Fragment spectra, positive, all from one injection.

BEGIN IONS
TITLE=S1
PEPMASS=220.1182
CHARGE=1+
55.9343 7
57.0697 20 C4H9+
59.0489 11 C3H7O+
67.0539 20 C5H7+
69.0697 7 C5H9+
70.0284 25 C3H4NO+
72.0441 32 C3H6NO+
72.9366 3
73.0283 7 C3H5O2+
74.0234 4 C2H4NO2+
81.9238 3
85.0645 15 C5H9O+
87.9557 2
90.0547 100 C3H8NO2+
95.0490 7 C6H7O+
96.0807 4 C6H10N+
98.0235 15 C4H4NO2+
113.0597 3 C6H9O2+
116.0339 14 C4H6NO3+
120.1419 3
124.0753 23 C7H10NO+
142.0858 5 C7H12NO2+
END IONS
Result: Neutral formula C9H17NO5 ([M+H]+); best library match pantothenic acid, SMILES CC(C)(CO)C(O)C(=O)NCCC(=O)O. Belongs to Organic oxygen compounds > Organooxygen compounds. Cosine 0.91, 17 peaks. It comes off at 2.2 min.

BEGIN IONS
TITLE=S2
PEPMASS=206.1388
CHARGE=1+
55.9343 6
56.0130 8 C2H2NO+
57.0698 7 C4H9+
58.0650 59 C3H8N+
59.0490 9 C3H7O+
65.0385 5 C5H5+
67.0540 14 C5H7+
69.0696 7 C5H9+
74.0235 14 C2H4NO2+
76.0755 100 C3H10NO+
83.0488 3 C5H7O+
84.0440 3 C4H6NO+
85.0644 8 C5H9O+
95.0490 8 C6H7O+
102.0547 13 C4H8NO2+
124.0760 3 C7H10NO+
END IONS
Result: Neutral formula C9H19NO4 ([M+H]+); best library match Dexpanthenol, SMILES CC(C)(CO)C(O)C(=O)NCCCO. (Fatty Acyls). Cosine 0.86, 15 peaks. It comes off at 2.2 min.

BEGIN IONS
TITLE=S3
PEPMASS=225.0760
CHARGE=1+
55.9343 4
67.0540 6 C5H7+
77.0384 10 C6H5+
91.0539 8 C7H7+
93.0697 3
95.0489 100 C6H7O+
103.0540 4
121.0641 6 C8H9O+
123.0438 36 C7H7O2+
136.1140 4
140.0465 17 C7H8O3+•
155.0701 13 C8H11O3+
END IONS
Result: Likely formula C11H12O5 ([M+H]+, ion C11H13O5+). It comes off at 2.3 min.
Chance of each structure for C11H12O5 [M+H]+: COc1cc(C=O)cc(OC)c1OC(C)=O, p=0.30; not listed, p=0.70

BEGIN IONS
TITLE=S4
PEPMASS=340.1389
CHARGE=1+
69.0333 4
81.0333 4
85.0282 15 C4H5O2+
97.0282 4 C5H5O2+
132.0806 3
146.0600 3
148.0755 3
156.0807 3
160.0754 100 C10H10NO+
172.0756 5 C11H10NO+
174.0912 28 C11H12NO+
176.0704 4
178.0862 25 C10H12NO2+
184.0755 14 C12H10NO+
186.0912 2
190.0860 7 C11H12NO2+
198.0908 5 C13H12NO+
200.0704 6
202.0859 31 C12H12NO2+
220.0964 5 C12H14NO3+
226.0863 3
256.0961 3
END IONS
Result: Likely formula C16H21NO7 ([M+H]+, ion C16H22NO7+). It comes off at 2.3 min.
Chance of each structure for C16H21NO7 [M+H]+: OCC1OC(N2c3ccccc3C3(O)CCOC23)C(O)C(O)C1O, p=0.22; not listed, p=0.78

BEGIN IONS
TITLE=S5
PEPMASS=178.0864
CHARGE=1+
55.9343 8
58.0650 3
67.0415 12
72.9369 3
90.9476 3
91.0541 11 C7H7+
105.0697 19 C8H9+
115.0541 68 C9H7+
117.0572 35 C8H7N+•
119.0493 2
130.0650 4
131.0488 2
131.0729 3
132.0807 58 C9H10N+
133.0522 2
133.0647 14 C9H9O+
142.0651 12 C10H8N+
143.0728 8
146.0602 3
147.0652 4
159.0679 7
160.0756 100 C10H10NO+
END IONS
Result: Composition C10H12NO2+; not identified further. Class: Indoles and derivatives. Possibly an in-source product of S4. It comes off at 2.3 min.

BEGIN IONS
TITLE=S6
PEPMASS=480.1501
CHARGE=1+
69.0331 11 C4H5O+
85.0279 26 C4H5O2+
87.0437 3
97.0280 11 C5H5O2+
106.9325 3
127.0386 6 C6H7O3+
137.0605 6
138.0630 4
145.0497 3
181.8795 3
237.7264 3
254.0801 4 C15H12NO3+
270.0759 9 C15H12NO4+
272.0916 8 C15H14NO4+
275.0783 3
282.0756 10 C16H12NO4+
288.0868 100 C15H14NO5+
300.0864 28 C16H14NO5+
318.0968 77 C16H16NO6+
318.1379 5
322.8893 3
END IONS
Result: Composition C22H26NO11+; not identified further. It comes off at 2.3 min.

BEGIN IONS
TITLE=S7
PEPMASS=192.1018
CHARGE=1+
105.0699 2
148.0756 3
149.0615 1
149.0835 17 C9H11NO+•
177.0785 100 C10H11NO2+•
192.1019 60 C11H14NO2+ precursor
END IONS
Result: Composition C11H14NO2+; not identified further. It comes off at 2.4 min.

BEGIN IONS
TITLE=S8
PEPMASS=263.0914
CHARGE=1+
55.0177 25 C3H3O+
81.0333 65 C5H5O+
85.0282 94 C4H5O2+
97.0282 43 C5H5O2+
111.0439 24 C6H7O2+
123.0439 49 C7H7O2+
128.0619 25 C10H8+•
129.0697 46 C10H9+
131.0491 29 C9H7O+
137.0597 100 C8H9O2+
143.0855 32 C11H11+
147.0440 65 C9H7O2+
149.0597 58 C9H9O2+
153.0698 33 C12H9+
157.0647 39 C11H9O+
161.0597 27 C10H9O2+
165.0547 34 C9H9O3+
171.0805 31 C12H11O+
175.0755 44 C11H11O2+
181.0649 28 C13H9O+
187.0755 24 C12H11O2+
199.0755 23 C13H11O2+
END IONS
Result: Composition C14H15O5+; not identified further. It comes off at 2.4 min.

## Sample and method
Organism or sample type: Piper
Instrument: Orbitrap ID-X
Preparation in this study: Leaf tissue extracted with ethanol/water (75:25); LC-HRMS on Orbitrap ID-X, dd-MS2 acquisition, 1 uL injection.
Sample: material: leaf; extract: ethanol/water 75:25; method: LC-HRMS Orbitrap ID-X, dd-MS2, 1 uL injection
Study: Piper Plants LC-HRMS Screening
Accession: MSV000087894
